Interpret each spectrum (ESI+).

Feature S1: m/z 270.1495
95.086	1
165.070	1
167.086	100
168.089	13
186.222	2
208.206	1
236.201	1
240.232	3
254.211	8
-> The ion is C17H20NO2+. Confidence 0.94. Retention 8.8 min.
Structure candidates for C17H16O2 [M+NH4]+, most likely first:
- benzhydryl 2-methylprop-2-enoate, C=C(C)C(=O)OC(c1ccccc1)c1ccccc1 (0.18)
- benzhydryl cyclopropanecarboxylate, O=C(OC(c1ccccc1)c1ccccc1)C1CC1 (0.05)
- (4-phenylphenyl)methyl 2-methylprop-2-enoate, C=C(C)C(=O)OCc1ccc(-c2ccccc2)cc1 (0.05)
- benzhydryl (Z)-but-2-enoate, CC=CC(=O)OC(c1ccccc1)c1ccccc1 (0.05)
- (4-phenylphenyl)methyl but-2-enoate, CC=CC(=O)OCc1ccc(-c2ccccc2)cc1 (0.04)
- something else (0.63)

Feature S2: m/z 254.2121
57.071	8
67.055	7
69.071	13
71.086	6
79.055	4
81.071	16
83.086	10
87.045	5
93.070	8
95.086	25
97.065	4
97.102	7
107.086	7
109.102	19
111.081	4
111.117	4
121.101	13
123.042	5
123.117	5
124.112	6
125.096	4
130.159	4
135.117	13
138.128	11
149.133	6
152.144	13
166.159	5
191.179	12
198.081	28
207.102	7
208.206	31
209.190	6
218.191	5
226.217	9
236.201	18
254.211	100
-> Peaks explained: 208.206 C14H26N+, 95.086 C7H11+. The ion is C15H28NO2+. Confidence 0.97. Retention 8.8 min.

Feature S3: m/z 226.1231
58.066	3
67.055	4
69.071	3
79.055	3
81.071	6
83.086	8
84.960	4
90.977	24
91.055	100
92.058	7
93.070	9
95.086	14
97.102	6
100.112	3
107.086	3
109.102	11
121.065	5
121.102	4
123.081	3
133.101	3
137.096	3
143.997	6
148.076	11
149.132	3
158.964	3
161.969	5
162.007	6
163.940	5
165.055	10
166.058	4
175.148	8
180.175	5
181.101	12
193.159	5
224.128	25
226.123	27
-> Assigned ions: 181.101 C14H13+, 148.076 C9H10NO+, 95.086 C7H11+, 93.070 C7H9+, 91.055 C7H7+, 83.086 C6H11+. Ion C15H16NO+, likely [M+H]+ of C15H15NO; structure open. Confidence 0.92. Retention 8.8 min.

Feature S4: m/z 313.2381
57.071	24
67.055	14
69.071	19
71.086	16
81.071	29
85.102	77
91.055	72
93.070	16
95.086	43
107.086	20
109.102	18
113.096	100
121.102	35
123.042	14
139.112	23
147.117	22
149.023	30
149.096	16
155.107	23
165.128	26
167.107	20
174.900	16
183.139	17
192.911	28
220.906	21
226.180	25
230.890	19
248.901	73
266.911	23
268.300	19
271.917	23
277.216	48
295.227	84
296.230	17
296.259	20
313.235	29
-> Fragments: 295.227 C18H31O3+, 113.096 C7H13O+, 85.102 C6H13+. The ion is C18H33O4+. Confidence 0.96. Retention 8.9 min.
Structure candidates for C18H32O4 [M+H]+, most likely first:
- 10,12-dioxooctadecanoic acid, CCCCCCC(=O)CC(=O)CCCCCCCCC(=O)O (0.09)
- something else (0.91)

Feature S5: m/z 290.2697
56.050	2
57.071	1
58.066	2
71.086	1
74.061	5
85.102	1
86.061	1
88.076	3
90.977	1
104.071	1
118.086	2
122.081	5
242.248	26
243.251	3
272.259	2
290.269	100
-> Fragment formulas: 242.248 C15H32NO+, 122.081 C4H12NO3+, 118.086 C5H12NO2+, 88.076 C4H10NO+, 74.061 C3H8NO+, 58.066 C3H8N+. Ion C16H36NO3+, likely [M+H]+ of C16H35NO3; structure open. Class: Organonitrogen compounds. Confidence 0.90. Retention 8.9 min.
Structure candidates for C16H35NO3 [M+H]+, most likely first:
- N,N-bis(2-hydroxyethyl)dodecan-1-amine oxide, CCCCCCCCCCCC[N+]([O-])(CCO)CCO (0.49)
- something else (0.51)

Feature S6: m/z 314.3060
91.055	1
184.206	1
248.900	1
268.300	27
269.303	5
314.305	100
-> Peaks explained: 268.300 C18H38N+, 184.206 C12H26N+. Ion C19H40NO2+, likely [M+H]+ of C19H39NO2; structure open. Confidence 0.98. Retention 9.0 min.

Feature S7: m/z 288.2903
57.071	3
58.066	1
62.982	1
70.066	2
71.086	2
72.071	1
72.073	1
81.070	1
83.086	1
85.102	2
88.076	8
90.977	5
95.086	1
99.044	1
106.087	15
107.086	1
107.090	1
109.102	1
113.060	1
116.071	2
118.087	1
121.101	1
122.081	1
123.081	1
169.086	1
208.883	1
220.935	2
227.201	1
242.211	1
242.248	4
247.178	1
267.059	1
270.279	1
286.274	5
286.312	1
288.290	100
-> Fragment formulas: 71.086 C5H11+, 57.071 C4H9+. The ion is C17H38NO2+. Confidence 1.00. Retention 9.1 min.

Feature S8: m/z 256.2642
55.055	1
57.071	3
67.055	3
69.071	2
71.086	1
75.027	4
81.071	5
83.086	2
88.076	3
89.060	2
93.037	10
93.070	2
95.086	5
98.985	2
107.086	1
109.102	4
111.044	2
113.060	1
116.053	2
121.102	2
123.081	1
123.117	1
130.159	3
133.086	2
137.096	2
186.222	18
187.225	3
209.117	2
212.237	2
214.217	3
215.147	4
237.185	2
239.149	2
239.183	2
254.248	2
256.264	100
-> Main product ions: 186.222 C12H28N+, 130.159 C8H20N+, 109.102 C8H13+, 95.086 C7H11+, 81.071 C6H9+, 67.055 C5H7+. The ion is C16H34NO+. Confidence 0.91. Retention 9.2 min.

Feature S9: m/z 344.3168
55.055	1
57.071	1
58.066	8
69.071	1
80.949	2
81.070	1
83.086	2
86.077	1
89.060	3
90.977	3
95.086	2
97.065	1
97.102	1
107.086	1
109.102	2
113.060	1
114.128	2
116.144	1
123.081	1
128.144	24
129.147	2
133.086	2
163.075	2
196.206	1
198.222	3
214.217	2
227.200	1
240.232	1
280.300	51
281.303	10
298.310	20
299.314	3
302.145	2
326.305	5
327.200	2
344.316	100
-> Peaks explained: 326.305 C20H40NO2+, 298.310 C19H40NO+, 280.300 C19H38N+, 198.222 C13H28N+, 128.144 C8H18N+, 58.066 C3H8N+. Ion C20H42NO3+, likely [M+H]+ of C20H41NO3; structure open. Confidence 0.96. Retention 9.3 min.

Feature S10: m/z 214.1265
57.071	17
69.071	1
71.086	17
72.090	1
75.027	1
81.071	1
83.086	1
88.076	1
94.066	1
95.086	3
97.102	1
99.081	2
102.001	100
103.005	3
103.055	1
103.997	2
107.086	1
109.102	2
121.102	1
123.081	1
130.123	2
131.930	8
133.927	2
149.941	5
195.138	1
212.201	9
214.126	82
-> Main product ions: 102.001 C3H4NOS+, 71.086 C5H11+, 57.071 C4H9+. C11H19NOS, seen as [M+H]+; assigned to Octhilinone, CCCCCCCCn1sccc1=O. Confidence 0.94. Retention 9.4 min.
Structure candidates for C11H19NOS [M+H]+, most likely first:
- Octhilinone, CCCCCCCCn1sccc1=O (0.94)
- something else (0.06)

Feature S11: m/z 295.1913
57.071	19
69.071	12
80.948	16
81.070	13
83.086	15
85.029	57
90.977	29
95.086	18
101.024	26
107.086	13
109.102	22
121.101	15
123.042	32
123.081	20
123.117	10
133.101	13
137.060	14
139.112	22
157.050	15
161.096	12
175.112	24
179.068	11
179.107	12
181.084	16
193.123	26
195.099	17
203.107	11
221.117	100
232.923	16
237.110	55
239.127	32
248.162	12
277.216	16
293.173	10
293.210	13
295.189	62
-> Assigned ions: 221.117 C13H17O3+, 193.123 C12H17O2+, 101.024 C4H5O3+, 85.029 C4H5O2+. The ion is C17H27O4+. Confidence 1.00. Retention 9.5 min.

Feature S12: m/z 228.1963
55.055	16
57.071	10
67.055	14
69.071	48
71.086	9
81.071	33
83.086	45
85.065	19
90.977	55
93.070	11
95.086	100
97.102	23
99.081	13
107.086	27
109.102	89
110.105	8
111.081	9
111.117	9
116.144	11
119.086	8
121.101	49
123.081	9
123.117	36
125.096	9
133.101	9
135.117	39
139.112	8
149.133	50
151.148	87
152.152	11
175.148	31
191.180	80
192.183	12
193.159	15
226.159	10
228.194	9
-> Fragments: 151.148 C11H19+, 109.102 C8H13+, 95.086 C7H11+. The ion is C13H26NO2+. Confidence 1.00. Retention 9.5 min.

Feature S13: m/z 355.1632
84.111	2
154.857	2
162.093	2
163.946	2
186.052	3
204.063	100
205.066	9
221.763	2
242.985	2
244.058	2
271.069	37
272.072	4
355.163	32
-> Main product ions: 271.069 C12H12N2NaO4+, 204.063 C9H11NNaO3+. C18H24N2O4, seen as [M+Na]+; assigned to Isoxaben, CCC(C)(CC)c1cc(NC(=O)c2c(OC)cccc2OC)on1. Class: Benzene and substituted derivatives. Confidence 0.92. Retention 9.6 min.
Structure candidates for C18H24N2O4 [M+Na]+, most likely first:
- Isoxaben, CCC(C)(CC)c1cc(NC(=O)c2c(OC)cccc2OC)on1 (0.92)
- something else (0.08)

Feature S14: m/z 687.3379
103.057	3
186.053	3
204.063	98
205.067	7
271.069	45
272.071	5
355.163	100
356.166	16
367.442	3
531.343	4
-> Fragment formulas: 355.163 C15H23N4O6+, 271.069 C9H11N4O6+. The ion is C36H48N4NaO8+. Class: Benzene and substituted derivatives. Confidence 0.97. Retention 9.6 min.

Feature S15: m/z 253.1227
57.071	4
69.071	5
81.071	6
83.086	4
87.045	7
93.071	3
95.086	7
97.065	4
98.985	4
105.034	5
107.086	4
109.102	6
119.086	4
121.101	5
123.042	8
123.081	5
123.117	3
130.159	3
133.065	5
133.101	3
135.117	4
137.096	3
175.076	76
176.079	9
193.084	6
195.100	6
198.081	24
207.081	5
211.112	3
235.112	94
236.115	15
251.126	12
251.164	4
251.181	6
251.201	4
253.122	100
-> Peaks explained: 235.112 C17H15O+, 175.076 C11H11O2+, 95.086 C7H11+. Ion C17H17O2+, likely [M+H]+ of C17H16O2; structure open. Confidence 0.81. Retention 9.6 min.

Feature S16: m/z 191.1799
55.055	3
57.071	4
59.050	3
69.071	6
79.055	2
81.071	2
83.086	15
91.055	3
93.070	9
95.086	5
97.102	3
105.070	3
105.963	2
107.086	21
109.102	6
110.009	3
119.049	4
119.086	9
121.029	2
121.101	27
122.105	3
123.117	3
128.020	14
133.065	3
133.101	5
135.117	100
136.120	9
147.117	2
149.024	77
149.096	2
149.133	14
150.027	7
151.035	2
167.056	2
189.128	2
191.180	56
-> Peaks explained: 135.117 C10H15+, 121.101 C9H13+, 107.086 C8H11+. The ion is C14H23+. Confidence 1.00. Retention 9.6 min.

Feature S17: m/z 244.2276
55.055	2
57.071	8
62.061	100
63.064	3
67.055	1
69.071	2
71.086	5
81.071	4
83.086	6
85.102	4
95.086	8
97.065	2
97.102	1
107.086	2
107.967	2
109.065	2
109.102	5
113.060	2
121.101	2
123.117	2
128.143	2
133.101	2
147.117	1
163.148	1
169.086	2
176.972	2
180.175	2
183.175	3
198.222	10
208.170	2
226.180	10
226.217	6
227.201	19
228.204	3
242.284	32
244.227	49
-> Assigned ions: 227.201 C14H27O2+, 226.217 C14H28NO+, 198.222 C13H28N+, 95.086 C7H11+, 62.061 C2H8NO+, 57.071 C4H9+. Lipid: NAE 12:0 (C14H29NO2, [M+H]+). Branching and the place of the chain on the backbone are not determined. Retention 9.9 min.

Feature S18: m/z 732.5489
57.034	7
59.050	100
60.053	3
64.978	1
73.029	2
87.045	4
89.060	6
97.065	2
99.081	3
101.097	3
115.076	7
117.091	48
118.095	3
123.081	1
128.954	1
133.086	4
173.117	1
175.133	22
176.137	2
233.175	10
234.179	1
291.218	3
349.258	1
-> Fragment formulas: 233.175 C12H25O4+, 175.133 C9H19O3+, 117.091 C6H13O2+, 59.050 C3H7O+. C36H74O13, seen as [M+NH4]+; assigned to PPG (12), CC(O)COC(C)COC(C)COC(C)COC(C)COC(C)COC(C)COC(C)COC(C)COC(C)COC(C)COC(C)CO. Confidence 0.94. Retention 9.9 min.
Structure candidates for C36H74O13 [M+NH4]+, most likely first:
- PPG (12), CC(O)COC(C)COC(C)COC(C)COC(C)COC(C)COC(C)COC(C)COC(C)COC(C)COC(C)COC(C)CO (0.94)
- something else (0.06)

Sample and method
MS platform: Q Exactive HF-X
Run details: run type: blank; method: positive mode, MS2, Q Exactive HF-X
Study: DOM Interlab-LCMS 2021 - lab 18
Tags: DOM, Interlab LCMS
